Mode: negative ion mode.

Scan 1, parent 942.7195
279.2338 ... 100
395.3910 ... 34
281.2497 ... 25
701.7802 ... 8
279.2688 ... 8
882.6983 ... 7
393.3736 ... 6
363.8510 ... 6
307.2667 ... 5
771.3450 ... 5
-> Head-group and chain ions give phosphatidylcholine: PC 18:2_26:0, C52H100NO8P, [M+HCOO]-. Eluted at 793 s.
Peaks:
- 279.2338: C18H31O2-
- 281.2497: C18H33O2-
- 307.2667: C20H35O2-
- 395.3910: C26H51O2-
- 882.6983: C51H97NO8P- (C2H4O2 lost)

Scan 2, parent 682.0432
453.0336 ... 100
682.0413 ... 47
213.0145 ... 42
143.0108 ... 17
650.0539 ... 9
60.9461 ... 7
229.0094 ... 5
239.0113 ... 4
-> Unknown. Eluted at 823 s.

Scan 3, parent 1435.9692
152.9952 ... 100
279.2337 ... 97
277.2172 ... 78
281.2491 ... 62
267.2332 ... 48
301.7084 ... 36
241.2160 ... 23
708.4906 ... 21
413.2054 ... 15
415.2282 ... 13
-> Unassigned. Eluted at 846 s.

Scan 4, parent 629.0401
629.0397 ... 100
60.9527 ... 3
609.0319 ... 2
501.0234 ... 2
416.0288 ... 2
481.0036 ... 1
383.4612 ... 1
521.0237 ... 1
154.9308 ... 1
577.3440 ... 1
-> No annotation. Eluted at 860 s.

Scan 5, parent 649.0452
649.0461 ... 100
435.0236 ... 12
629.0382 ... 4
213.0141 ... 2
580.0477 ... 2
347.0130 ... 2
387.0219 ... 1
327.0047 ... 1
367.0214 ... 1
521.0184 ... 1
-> No annotation. Eluted at 918 s.

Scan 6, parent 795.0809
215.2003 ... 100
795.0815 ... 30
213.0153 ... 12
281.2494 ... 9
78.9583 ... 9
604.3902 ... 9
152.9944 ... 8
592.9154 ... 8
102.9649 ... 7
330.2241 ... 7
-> Unassigned. Eluted at 959 s.

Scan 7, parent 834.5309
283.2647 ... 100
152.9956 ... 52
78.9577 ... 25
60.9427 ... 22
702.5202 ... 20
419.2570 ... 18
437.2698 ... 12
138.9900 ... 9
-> C46H77NO10P-; most likely C46H78NO10P as [M-H]-. No structure assigned. Eluted at 975 s.
Peaks:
- 138.9900: C2H3O7-
- 152.9956: C3H6O5P-
- 283.2647: C18H35O2-
- 437.2698: C21H42O7P-

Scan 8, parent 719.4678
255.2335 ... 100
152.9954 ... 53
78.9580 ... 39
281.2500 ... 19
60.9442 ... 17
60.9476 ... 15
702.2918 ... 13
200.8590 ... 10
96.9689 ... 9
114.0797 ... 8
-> Not annotated. Eluted at 998 s.

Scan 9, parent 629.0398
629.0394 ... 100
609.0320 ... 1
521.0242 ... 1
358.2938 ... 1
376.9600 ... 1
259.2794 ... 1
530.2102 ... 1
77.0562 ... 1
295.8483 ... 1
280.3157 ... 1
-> Not annotated. Eluted at 999 s.

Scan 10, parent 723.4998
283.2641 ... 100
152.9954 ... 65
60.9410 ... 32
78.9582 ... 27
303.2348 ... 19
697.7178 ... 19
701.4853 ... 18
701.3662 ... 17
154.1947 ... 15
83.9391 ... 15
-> Level 3: PA 18:0_20:4 | C41H73O8P | [M-H]-. Eluted at 1005 s.
Peaks:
- 303.2348: C20H31O2-

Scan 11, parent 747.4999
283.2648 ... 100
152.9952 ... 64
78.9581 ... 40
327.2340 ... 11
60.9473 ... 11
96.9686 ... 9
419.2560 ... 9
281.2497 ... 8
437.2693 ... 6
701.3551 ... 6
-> phosphatidic acid; PA 18:0_22:6; C43H73O8P; [M-H]-. Eluted at 1007 s.
Peaks:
- 281.2497: C18H33O2-
- 283.2648: C18H35O2-
- 327.2340: C22H31O2-
- 437.2693: C21H42O7P-

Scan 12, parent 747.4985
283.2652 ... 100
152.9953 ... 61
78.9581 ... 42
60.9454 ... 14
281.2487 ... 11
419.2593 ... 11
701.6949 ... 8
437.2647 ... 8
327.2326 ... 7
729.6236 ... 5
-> [M-H]- of PA 18:0_22:6, C43H73O8P (rule-based lipid annotation). Eluted at 1018 s.
Peaks:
- 283.2652: C18H35O2-
- 327.2326: C15H36O5P-
- 419.2593: C21H40O6P-

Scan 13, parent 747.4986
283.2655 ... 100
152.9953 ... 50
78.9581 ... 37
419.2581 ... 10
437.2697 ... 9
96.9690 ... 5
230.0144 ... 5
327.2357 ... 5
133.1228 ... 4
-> Lipid: PA 18:0_22:6 (C43H73O8P, [M-H]-). Eluted at 1029 s.
Peaks:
- 283.2655: C18H35O2-
- 419.2581: C21H40O6P-
- 437.2697: C21H42O7P-

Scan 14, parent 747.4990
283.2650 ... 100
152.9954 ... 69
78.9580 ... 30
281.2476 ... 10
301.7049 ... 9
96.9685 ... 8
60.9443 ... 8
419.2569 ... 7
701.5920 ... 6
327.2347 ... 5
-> [M-H]- of PA 18:0_22:6, C43H73O8P (rule-based lipid annotation). Eluted at 1039 s.
Peaks:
- 283.2650: C18H35O2-
- 327.2347: C22H31O2-

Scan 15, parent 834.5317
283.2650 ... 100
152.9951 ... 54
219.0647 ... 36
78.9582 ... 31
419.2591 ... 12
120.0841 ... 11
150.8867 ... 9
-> C46H77NO10P-; most likely C46H78NO10P as [M-H]-. No structure assigned. Class: Glycerophospholipids. Eluted at 1054 s.
Peaks:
- 219.0647: C5H16O7P-
- 283.2650: C18H35O2-
- 419.2591: C21H40O6P-

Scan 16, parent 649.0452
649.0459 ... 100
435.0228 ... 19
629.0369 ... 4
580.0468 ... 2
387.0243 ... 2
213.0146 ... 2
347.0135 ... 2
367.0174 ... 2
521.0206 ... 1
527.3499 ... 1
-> No annotation. Eluted at 1057 s.

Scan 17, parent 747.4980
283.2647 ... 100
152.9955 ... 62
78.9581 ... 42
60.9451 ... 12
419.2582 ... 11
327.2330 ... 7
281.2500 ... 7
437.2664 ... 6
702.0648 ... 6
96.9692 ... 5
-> PA 18:0_22:6, C43H73O8P, [M-H]-; phosphatidic acid by its class-specific fragments. Eluted at 1061 s.
Peaks:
- 96.9692: H2O4P-
- 281.2500: C18H33O2-
- 283.2647: C18H35O2-
- 327.2330: C15H36O5P-
- 419.2582: C21H40O6P-

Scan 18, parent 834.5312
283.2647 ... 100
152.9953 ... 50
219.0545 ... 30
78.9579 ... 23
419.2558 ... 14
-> C46H77NO10P-; most likely C46H78NO10P as [M-H]-. No structure assigned. Eluted at 1065 s.
Peaks:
- 219.0545: C11H9NO4-•
- 283.2647: C18H35O2-

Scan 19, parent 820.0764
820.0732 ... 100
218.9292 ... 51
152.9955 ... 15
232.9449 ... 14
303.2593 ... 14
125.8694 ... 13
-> No confident match or formula. Eluted at 1071 s.

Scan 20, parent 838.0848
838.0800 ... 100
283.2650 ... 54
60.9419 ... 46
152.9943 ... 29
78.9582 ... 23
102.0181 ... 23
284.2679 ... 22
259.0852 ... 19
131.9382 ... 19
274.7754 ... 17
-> Not annotated. Eluted at 1078 s.

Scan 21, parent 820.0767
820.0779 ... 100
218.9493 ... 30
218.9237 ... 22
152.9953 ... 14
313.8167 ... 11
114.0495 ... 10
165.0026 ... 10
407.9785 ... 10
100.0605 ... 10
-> No confident match or formula. Eluted at 1082 s.

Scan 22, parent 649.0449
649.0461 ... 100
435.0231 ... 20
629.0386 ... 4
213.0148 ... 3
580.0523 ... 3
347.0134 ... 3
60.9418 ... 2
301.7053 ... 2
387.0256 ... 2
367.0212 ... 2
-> No confident match or formula. Eluted at 1091 s.

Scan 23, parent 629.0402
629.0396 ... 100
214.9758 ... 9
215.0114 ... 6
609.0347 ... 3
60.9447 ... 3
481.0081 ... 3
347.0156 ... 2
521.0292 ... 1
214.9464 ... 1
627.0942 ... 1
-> Formula only (level 4): ion C20H19BrFN8O10-; adduct uncertain. Eluted at 1121 s.
Peaks:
- 214.9464: C6H4BrN2O2-
- 609.0347: C20H18BrN8O10- (HF lost)
- 629.0396: precursor

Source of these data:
Organism or sample type: Danio rerio
Instrument: Thermo Q Exactive HF-X Orbitrap
Study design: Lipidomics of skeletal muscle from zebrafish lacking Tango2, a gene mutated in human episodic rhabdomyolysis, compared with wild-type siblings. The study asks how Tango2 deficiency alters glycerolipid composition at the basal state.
Time: 4 weeks
Genotype: tango2 mutant
Method: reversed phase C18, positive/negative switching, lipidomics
Material: muscle
This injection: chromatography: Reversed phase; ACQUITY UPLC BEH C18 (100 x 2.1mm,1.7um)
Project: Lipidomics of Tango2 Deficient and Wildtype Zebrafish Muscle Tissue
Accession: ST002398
